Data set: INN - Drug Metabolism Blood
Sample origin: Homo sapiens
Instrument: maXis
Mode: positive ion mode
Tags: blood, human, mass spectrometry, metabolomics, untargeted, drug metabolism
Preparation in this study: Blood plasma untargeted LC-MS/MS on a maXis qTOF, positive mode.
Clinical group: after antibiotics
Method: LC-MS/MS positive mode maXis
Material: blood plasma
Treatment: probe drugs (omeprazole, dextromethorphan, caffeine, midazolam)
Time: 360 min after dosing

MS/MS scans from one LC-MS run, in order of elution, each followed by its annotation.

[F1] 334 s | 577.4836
Vs (above 50% of base peak):
577.482 [precursor]
S (15-50%):
147.118 [C11H15+] 165.128 [C11H17O+] 559.471 [C36H63O4+ (H2O lost)]
M (4-15%):
123.117 [C9H15+] 183.139 [C11H19O2+] 229.144 [C12H21O4+] 245.225 [C18H29+] 263.238 [C18H31O+] 279.231 [C18H31O2+] 401.336 403.360 [C27H47O2+ (C9H18O3 lost)] 419.353 [C27H47O3+ (C9H18O2 lost)] 541.460 [C36H61O3+ (2 H2O lost)] 557.458 560.482 561.488 575.470
W (below 4%):
95.089 121.102 [C9H13+] 123.081 [C8H11O+] 125.134 [C9H17+] 139.114 [C9H15O+] 163.148 [C12H19+] 166.131 181.161 [C12H21O+] 203.127 [C10H19O4+] 209.151 [C13H21O2+] 211.133 [C12H19O3+] 280.238 281.246 [C18H33O2+] 349.345 [C24H45O+] 389.340 [C26H45O2+ (C10H20O3 lost)] 391.354 [C26H47O2+ (C10H18O3 lost)] 461.368 [C29H49O4+ (C7H16O lost)] 542.469
Result: Best ion formula, uncertain: C36H65O5+. Estimated probability 0.53.

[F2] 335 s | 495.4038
Vs (above 50% of base peak):
441.375 [C30H49O2+ (3 H2O lost)] 459.383 [C30H51O3+ (2 H2O lost)] 477.394 [C30H53O4+ (H2O lost)]
S (15-50%):
83.086 [C6H11+] 149.132 [C11H17+] 281.251 [C18H33O2+] 317.249 367.361 [C24H47O2+ (C6H8O3 lost)] 377.343 [C25H45O2+ (C5H10O3 lost)] 417.370 [C28H49O2+ (C2H6O3 lost)] 431.386 [C29H51O2+ (CH2O2 + H2O lost)] 442.379 460.386 461.396 478.396 492.373 493.386
M (4-15%):
123.116 [C9H15+] 137.136 139.150 [C10H19+] 151.111 [C10H15O+] 161.135 165.130 179.183 181.157 [C12H21O+] 195.135 209.152 [C13H21O2+] 245.227 [C18H29+] 265.219 [C17H29O2+] 299.270 318.246 335.262 [C21H35O3+ (C9H20O2 lost)] 347.289 433.409 [C29H53O2+ (CH2O3 lost)] 443.392 493.328
Result: Best ion formula, uncertain: C30H55O5+. Estimated probability 0.80.

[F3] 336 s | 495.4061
Vs (above 50% of base peak):
441.372 [C30H49O2+ (3 H2O lost)] 459.385 [C30H51O3+ (2 H2O lost)] 477.395 [C30H53O4+ (H2O lost)]
S (15-50%):
263.237 [C18H31O+] 317.249 367.356 [C24H47O2+ (C6H8O3 lost)] 417.372 [C28H49O2+ (C2H6O3 lost)] 431.389 [C29H51O2+ (CH2O2 + H2O lost)] 442.376 460.389 461.400 478.395 493.387 495.404 [precursor]
M (4-15%):
83.087 [C6H11+] 97.104 121.102 [C9H13+] 129.054 [C6H9O3+] 135.119 147.116 [C11H15+] 151.111 [C10H15O+] 161.131 [C12H17+] 165.131 205.198 237.186 [C15H25O2+] 245.219 319.259 [C21H35O2+ (C9H20O3 lost)] 321.281 [C21H37O2+ (C9H18O3 lost)] 335.261 [C21H35O3+ (C9H20O2 lost)] 343.263 349.342 377.339 [C25H45O2+ (C5H10O3 lost)] 432.392 475.382 479.395 492.372
Result: Best ion formula, uncertain: C30H55O5+. Estimated probability 0.80.

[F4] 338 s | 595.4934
Vs (above 50% of base peak):
279.231 [C18H31O2+] 557.460 559.473 [C36H63O4+ (2 H2O lost)] 561.488 575.469 577.482 [C36H65O5+ (H2O lost)] 593.472
S (15-50%):
277.217 [C18H29O2+] 403.360 [C27H47O2+ (C9H20O4 lost)] 405.374 [C27H49O2+ (C9H18O4 lost)] 435.350 [C27H47O4+ (C9H20O2 lost)] 447.383 [C29H51O3+ (C7H16O3 lost)] 541.464 [C36H61O3+ (3 H2O lost)] 558.459 560.476 562.489 576.468 578.486 579.496 592.461
M (4-15%):
155.106 [C9H15O2+] 187.145 189.111 [C9H17O4+] 263.235 [C18H31O+] 280.234 295.225 [C18H31O3+] 406.376 419.355 [C27H47O3+ (C9H20O3 lost)] 419.393 [C28H51O2+ (C8H16O4 lost)] 433.336 433.365 [C28H49O3+ (C8H18O3 lost)] 463.380 [C29H51O4+ (C7H16O2 lost)] 464.383 477.397 [C30H53O4+ (C6H14O2 lost)] 539.446 595.490 [precursor]
Result: Best ion formula, uncertain: C36H67O6+. Estimated probability 0.89.

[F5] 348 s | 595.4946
Vs (above 50% of base peak):
391.359 [C26H47O2+] 559.473 [C36H63O4+ (2 H2O lost)] 577.483 [C36H65O5+ (H2O lost)]
S (15-50%):
139.112 [C9H15O+] 203.129 [C10H19O4+] 263.235 [C18H31O+] 279.233 [C18H31O2+] 405.373 [C27H49O2+ (C9H18O4 lost)] 435.348 [C27H47O4+ (C9H20O2 lost)] 560.474 561.487 578.486 579.496 592.461 593.473
M (4-15%):
95.088 111.119 [C8H15+] 121.103 [C9H13+] 135.119 137.134 [C10H17+] 185.118 [C10H17O3+] 245.226 [C18H29+] 277.215 [C18H29O2+] 280.238 293.247 [C19H33O2+] 375.362 [C26H47O+] 392.360 399.323 403.356 [C27H47O2+ (C9H20O4 lost)] 417.337 419.355 [C27H47O3+ (C9H20O3 lost)] 421.367 [C27H49O3+ (C9H18O3 lost)] 436.350 463.379 [C29H51O4+ (C7H16O2 lost)] 541.463 [C36H61O3+ (3 H2O lost)] 562.493
Result: Best ion formula, uncertain: C36H67O6+. Estimated probability 0.80.

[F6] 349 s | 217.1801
Vs (above 50% of base peak):
163.148 [C12H19+ (3 H2O lost)] 181.159 [C12H21O+ (2 H2O lost)]
S (15-50%):
97.103 [C7H13+ (C5H12O3 lost)] 164.155 199.173
M (4-15%):
79.054 [C6H7+ (C6H18O3 lost)] 80.060 81.073 83.068 84.091 85.104 93.072 [C7H9+ (C5H16O3 lost)] 95.085 [C7H11+ (C5H14O3 lost)] 107.089 109.106 111.085 123.116 [C9H15+ (C3H10O3 lost)] 129.086 131.079 137.132 [C10H17+ (C2H8O3 lost)] 180.878 182.159 199.146
Result: Likely formula C12H24O3 ([M+H]+, ion C12H25O3+). Estimated probability 0.95.

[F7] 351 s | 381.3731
Vs (above 50% of base peak):
85.102 [C6H13+] 345.351 [C25H45+ (2 H2O lost)] 363.361 [C25H47O+ (H2O lost)]
S (15-50%):
83.086 [C6H11+] 95.087 [C7H11+] 97.066 [C6H9O+] 99.118 [C7H15+] 109.103 [C8H13+] 111.079 [C7H11O+] 111.117 [C8H15+] 113.134 [C8H17+] 123.119 125.096 [C8H13O+] 135.118 [C10H15+] 137.134 [C10H17+] 139.112 [C9H15O+] 143.106 [C8H15O2+] 149.133 [C11H17+] 153.127 [C10H17O+] 163.147 [C12H19+] 167.143 [C11H19O+] 171.138 [C10H19O2+] 181.160 [C12H21O+] 185.157 191.180 [C14H23+ (C11H26O2 lost)] 195.174 [C13H23O+ (C12H26O lost)] 199.170 [C12H23O2+ (C13H26 lost)] 205.197 [C15H25+ (C10H24O2 lost)] 213.187 [C13H25O2+ (C12H24 lost)] 223.205 [C15H27O+ (C10H22O lost)] 227.203 [C14H27O2+ (C11H22 lost)] 255.228 279.268 [C19H35O+ (C6H14O lost)] 311.296 [C20H39O2+ (C5H10 lost)] 364.366 381.374 [precursor]
Result: Best ion formula, uncertain: C25H49O2+. Estimated probability 0.71.

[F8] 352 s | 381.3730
Vs (above 50% of base peak):
81.072 [C6H9+] 85.103 191.179 [C14H23+ (C11H26O2 lost)] 345.351 [C25H45+ (2 H2O lost)] 363.359 [C25H47O+ (H2O lost)]
S (15-50%):
83.088 97.102 [C7H13+] 101.060 [C5H9O2+] 109.103 113.133 [C8H17+] 115.077 [C6H11O2+] 121.101 [C9H13+] 125.097 [C8H13O+] 129.094 135.114 139.115 149.132 [C11H17+] 151.152 157.125 163.152 167.146 171.140 [C10H19O2+] 181.162 185.154 [C11H21O2+ (C14H28 lost)] 195.173 [C13H23O+ (C12H26O lost)] 205.197 [C15H25+ (C10H24O2 lost)] 209.187 237.218 247.243 255.232 [C16H31O2+ (C9H18 lost)] 261.255 265.254 [C18H33O+ (C7H16O lost)] 279.269 [C19H35O+ (C6H14O lost)] 307.295 346.352 381.379
Result: Ion formula C25H49O2+; adduct and structure open. Estimated probability 0.94.

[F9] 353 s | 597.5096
Vs (above 50% of base peak):
561.490 [C36H65O4+ (2 H2O lost)] 579.502 [C36H67O5+ (H2O lost)]
S (15-50%):
203.129 [C10H19O4+] 245.225 [C18H29+] 263.236 [C18H31O+] 279.233 [C18H31O2+] 281.247 [C18H33O2+] 299.260 [C18H35O3+] 405.371 [C27H49O2+ (C9H20O4 lost)] 419.354 421.366 [C27H49O3+ (C9H20O3 lost)] 559.474 560.477 562.490 577.485 578.492 580.505
M (4-15%):
81.071 [C6H9+] 83.087 [C6H11+] 97.103 111.117 [C8H15+] 121.101 [C9H13+] 167.108 [C10H15O2+] 171.104 173.117 [C9H17O3+] 185.120 189.110 [C9H17O4+] 280.236 391.360 [C26H47O2+] 401.345 406.376 423.382 [C27H51O3+ (C9H18O3 lost)] 435.347 543.482 [C36H63O3+ (3 H2O lost)] 563.494 581.507
Result: Likely formula C36H68O6 ([M+H]+, ion C36H69O6+). Estimated probability 0.74.

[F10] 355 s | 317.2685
Vs (above 50% of base peak):
83.087 [C6H11+] 97.102 [C7H13+] 161.135 245.225 [C18H29+ (H8O4 lost)] 263.238 [C18H31O+ (3 H2O lost)] 281.248 [C18H33O2+ (2 H2O lost)] 299.259 [C18H35O3+ (H2O lost)]
S (15-50%):
81.071 [C6H9+] 95.087 [C7H11+] 107.086 [C8H11+] 109.103 [C8H13+] 110.105 111.117 [C8H15+] 121.103 123.117 [C9H15+ (C9H22O4 lost)] 124.120 133.101 [C10H13+ (C8H24O4 lost)] 135.117 [C10H15+ (C8H22O4 lost)] 137.130 141.128 [C9H17O+ (C9H20O3 lost)] 147.117 [C11H15+ (C7H22O4 lost)] 149.135 151.115 153.129 [C10H17O+ (C8H20O3 lost)] 155.112 155.144 [C10H19O+ (C8H18O3 lost)] 163.151 165.129 [C11H17O+ (C7H20O3 lost)] 167.143 [C11H19O+ (C7H18O3 lost)] 173.121 179.143 179.179 246.228 253.254 [C17H33O+ (CH2O2 + H2O lost)] 282.250 300.262
Result: Ion formula C18H37O4+; adduct and structure open. Class: Fatty Acyls. Estimated probability 1.00.

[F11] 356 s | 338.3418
Vs (above 50% of base peak):
338.342 [precursor]
S (15-50%):
321.315 [C22H41O+ (NH3 lost)]
M (4-15%):
83.087 [C6H11+] 95.086 [C7H11+] 97.102 [C7H13+] 111.117 [C8H15+] 121.103 [C9H13+] 125.134 [C9H17+] 135.117 [C10H15+] 149.134 [C11H17+ (C11H27NO lost)] 303.305 [C22H39+ (H2O + NH3 lost)] 322.318
W (below 4%):
81.072 [C6H9+] 97.066 [C6H9O+] 100.076 [C5H10NO+] 107.087 [C8H11+] 109.102 [C8H13+] 111.082 [C7H11O+] 114.092 [C6H12NO+] 123.116 [C9H15+] 125.096 [C8H13O+] 128.109 139.113 [C9H15O+ (C13H29N lost)] 142.123 [C8H16NO+ (C14H28 lost)] 156.139 [C9H18NO+ (C13H26 lost)] 163.148 [C12H19+ (C10H25NO lost)] 170.156 177.165 [C13H21+ (C9H23NO lost)] 184.169 [C11H22NO+ (C11H22 lost)] 198.186 [C12H24NO+ (C10H20 lost)] 205.194 212.202 [C13H26NO+ (C9H18 lost)] 240.233 [C15H30NO+ (C7H14 lost)] 254.247 [C16H32NO+ (C6H12 lost)] 268.262 [C17H34NO+ (C5H10 lost)] 304.304
Result: C22H43NO, seen as [M+H]+: FA 22:1 amide. Belongs to fatty acid amide.

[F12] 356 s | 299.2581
Vs (above 50% of base peak):
85.103 [C6H13+] 95.087 [C7H11+] 97.103 [C7H13+] 155.143 [C10H19O+ (C8H16O2 lost)] 245.226 [C18H29+ (3 H2O lost)] 263.237 [C18H31O+ (2 H2O lost)] 299.260 [precursor]
S (15-50%):
81.073 83.088 98.105 119.085 [C9H11+ (C9H24O3 lost)] 121.102 [C9H13+ (C9H22O3 lost)] 125.099 133.101 [C10H13+ (C8H22O3 lost)] 135.117 [C10H15+ (C8H20O3 lost)] 141.129 [C9H17O+ (C9H18O2 lost)] 147.115 [C11H15+ (C7H20O3 lost)] 149.131 [C11H17+ (C7H18O3 lost)] 167.134 169.158 [C11H21O+ (C7H14O2 lost)] 175.148 207.178 235.243 [C17H31+ (CH2O2 + H2O lost)] 246.232 255.255 264.241 279.230 281.249 [C18H33O2+ (H2O lost)] 282.253
M (4-15%):
84.093 151.115 179.144 179.188 183.171 197.156 [C12H21O2+ (C6H14O lost)] 227.084
Result: Ion formula C18H35O3+; adduct and structure open. Estimated probability 1.00.

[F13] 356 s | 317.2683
Vs (above 50% of base peak):
97.103 [C7H13+] 111.119 [C8H15+] 245.224 [C18H29+ (H8O4 lost)] 263.237 [C18H31O+ (3 H2O lost)] 281.248 [C18H33O2+ (2 H2O lost)] 299.256 [C18H35O3+ (H2O lost)]
S (15-50%):
81.071 [C6H9+] 83.088 95.088 109.102 [C8H13+] 119.088 121.103 [C9H13+ (C9H24O4 lost)] 123.118 [C9H15+ (C9H22O4 lost)] 125.133 [C9H17+ (C9H20O4 lost)] 133.102 [C10H13+ (C8H24O4 lost)] 135.118 [C10H15+ (C8H22O4 lost)] 137.097 [C9H13O+ (C9H24O3 lost)] 141.128 [C9H17O+ (C9H20O3 lost)] 147.117 [C11H15+ (C7H22O4 lost)] 149.132 [C11H17+ (C7H20O4 lost)] 151.114 155.145 [C10H19O+ (C8H18O3 lost)] 161.130 163.148 [C12H19+ (C6H18O4 lost)] 165.126 [C11H17O+ (C7H20O3 lost)] 167.145 [C11H19O+ (C7H18O3 lost)] 169.121 [C10H17O2+ (C8H20O2 lost)] 175.149 179.143 221.225 [C16H29+ (C2H8O4 lost)] 246.231 253.251 [C17H33O+ (CH2O2 + H2O lost)] 282.247 300.262
M (4-15%):
155.109 235.243 [C17H31+ (CH6O4 lost)]
Result: Ion formula C18H37O4+; adduct and structure open. Class: Fatty Acyls. Estimated probability 1.00.

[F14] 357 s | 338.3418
Vs (above 50% of base peak):
338.342 [precursor]
S (15-50%):
321.316 [C22H41O+ (NH3 lost)]
M (4-15%):
83.087 [C6H11+] 97.102 [C7H13+] 111.118 [C8H15+] 303.304 [C22H39+ (H2O + NH3 lost)] 322.318
W (below 4%):
81.070 [C6H9+] 85.102 [C6H13+] 95.087 [C7H11+] 100.078 [C5H10NO+] 109.102 [C8H13+] 114.092 [C6H12NO+] 121.102 [C9H13+] 123.117 [C9H15+] 125.096 [C8H13O+] 125.133 [C9H17+] 128.106 [C7H14NO+] 135.117 [C10H15+] 139.150 142.124 [C8H16NO+ (C14H28 lost)] 149.133 [C11H17+ (C11H27NO lost)] 153.128 [C10H17O+ (C12H27N lost)] 156.140 [C9H18NO+ (C13H26 lost)] 163.149 [C12H19+ (C10H25NO lost)] 170.153 [C10H20NO+ (C12H24 lost)] 177.165 [C13H21+ (C9H23NO lost)] 184.171 [C11H22NO+ (C11H22 lost)] 198.186 [C12H24NO+ (C10H20 lost)] 212.202 [C13H26NO+ (C9H18 lost)] 226.219 [C14H28NO+ (C8H16 lost)] 240.233 [C15H30NO+ (C7H14 lost)] 254.247 [C16H32NO+ (C6H12 lost)] 268.264 [C17H34NO+ (C5H10 lost)] 282.275 304.307
Result: FA 22:1 amide, C22H43NO, [M+H]+ (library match). (fatty acid amide)

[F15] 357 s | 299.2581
Vs (above 50% of base peak):
83.087 [C6H11+] 97.102 [C7H13+] 263.234 [C18H31O+ (2 H2O lost)] 281.246 [C18H33O2+ (H2O lost)]
S (15-50%):
81.072 95.087 [C7H11+] 107.087 [C8H11+ (C10H24O3 lost)] 109.102 [C8H13+ (C10H22O3 lost)] 111.118 [C8H15+ (C10H20O3 lost)] 119.088 121.101 [C9H13+ (C9H22O3 lost)] 123.116 [C9H15+ (C9H20O3 lost)] 125.098 [C8H13O+ (C10H22O2 lost)] 125.134 [C9H17+ (C9H18O3 lost)] 133.103 135.117 [C10H15+ (C8H20O3 lost)] 137.135 141.130 143.106 [C8H15O2+ (C10H20O lost)] 147.116 [C11H15+ (C7H20O3 lost)] 149.131 151.152 155.145 165.124 167.138 176.155 197.155 [C12H21O2+ (C6H14O lost)] 235.244 [C17H31+ (CH2O2 + H2O lost)] 245.228 [C18H29+ (3 H2O lost)] 246.230 253.252 [C17H33O+ (CH2O2 lost)] 264.243 299.257 [precursor]
M (4-15%):
193.155 221.225 [C16H29+ (C2H6O3 lost)] 279.234
Result: Ion formula C18H35O3+; adduct and structure open. Estimated probability 1.00.

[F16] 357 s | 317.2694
Vs (above 50% of base peak):
83.088 141.128 [C9H17O+ (C9H20O3 lost)] 245.227 [C18H29+ (H8O4 lost)] 263.239 [C18H31O+ (3 H2O lost)] 281.249 [C18H33O2+ (2 H2O lost)]
S (15-50%):
81.071 [C6H9+] 95.086 [C7H11+] 97.102 [C7H13+] 109.102 [C8H13+] 111.118 [C8H15+] 123.117 [C9H15+ (C9H22O4 lost)] 125.133 [C9H17+ (C9H20O4 lost)] 133.104 137.096 [C9H13O+ (C9H24O3 lost)] 147.118 [C11H15+ (C7H22O4 lost)] 151.113 [C10H15O+ (C8H22O3 lost)] 153.127 [C10H17O+ (C8H20O3 lost)] 155.107 [C9H15O2+ (C9H22O2 lost)] 155.143 [C10H19O+ (C8H18O3 lost)] 161.134 [C12H17+ (C6H20O4 lost)] 165.129 179.141 253.254 [C17H33O+ (CH2O2 + H2O lost)] 264.240 279.237 299.261 [C18H35O3+ (H2O lost)] 300.260
M (4-15%):
119.088 125.097 [C8H13O+ (C10H24O3 lost)] 135.116 [C10H15+ (C8H22O4 lost)] 137.133 [C10H17+ (C8H20O4 lost)] 138.140 163.149 [C12H19+ (C6H18O4 lost)] 175.146 179.180 221.230
Result: Ion formula C18H37O4+; adduct and structure open. Class: Fatty Acyls. Estimated probability 1.00.

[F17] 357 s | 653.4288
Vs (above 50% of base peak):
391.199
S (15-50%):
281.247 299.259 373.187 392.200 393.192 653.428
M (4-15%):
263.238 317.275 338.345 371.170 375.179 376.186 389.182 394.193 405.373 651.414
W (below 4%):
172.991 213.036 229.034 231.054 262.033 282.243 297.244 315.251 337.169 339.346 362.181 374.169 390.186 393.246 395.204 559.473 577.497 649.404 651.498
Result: Not annotated.

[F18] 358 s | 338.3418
Vs (above 50% of base peak):
338.343 [precursor]
S (15-50%):
321.315 [C22H41O+ (NH3 lost)]
M (4-15%):
97.103 [C7H13+] 128.107 [C7H14NO+] 303.305 [C22H39+ (H2O + NH3 lost)] 322.320
W (below 4%):
81.071 [C6H9+] 83.087 [C6H11+] 85.066 85.102 [C6H13+] 95.088 97.067 100.078 109.102 [C8H13+] 111.081 [C7H11O+] 111.118 [C8H15+] 114.093 [C6H12NO+] 121.102 [C9H13+] 123.118 [C9H15+] 125.099 125.134 [C9H17+] 135.117 [C10H15+] 142.122 [C8H16NO+ (C14H28 lost)] 149.133 [C11H17+ (C11H27NO lost)] 153.128 [C10H17O+ (C12H27N lost)] 163.149 [C12H19+ (C10H25NO lost)] 167.144 177.162 [C13H21+ (C9H23NO lost)] 184.170 [C11H22NO+ (C11H22 lost)] 212.198 226.220 240.232 [C15H30NO+ (C7H14 lost)] 254.250 [C16H32NO+ (C6H12 lost)] 268.264 [C17H34NO+ (C5H10 lost)] 282.282 [C18H36NO+ (C4H8 lost)] 304.309
Result: [M+H]+ of FA 22:1 amide, C22H43NO; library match, given at the level the spectrum supports. The chain is known only by its carbons and double bonds. Belongs to fatty acid amide.
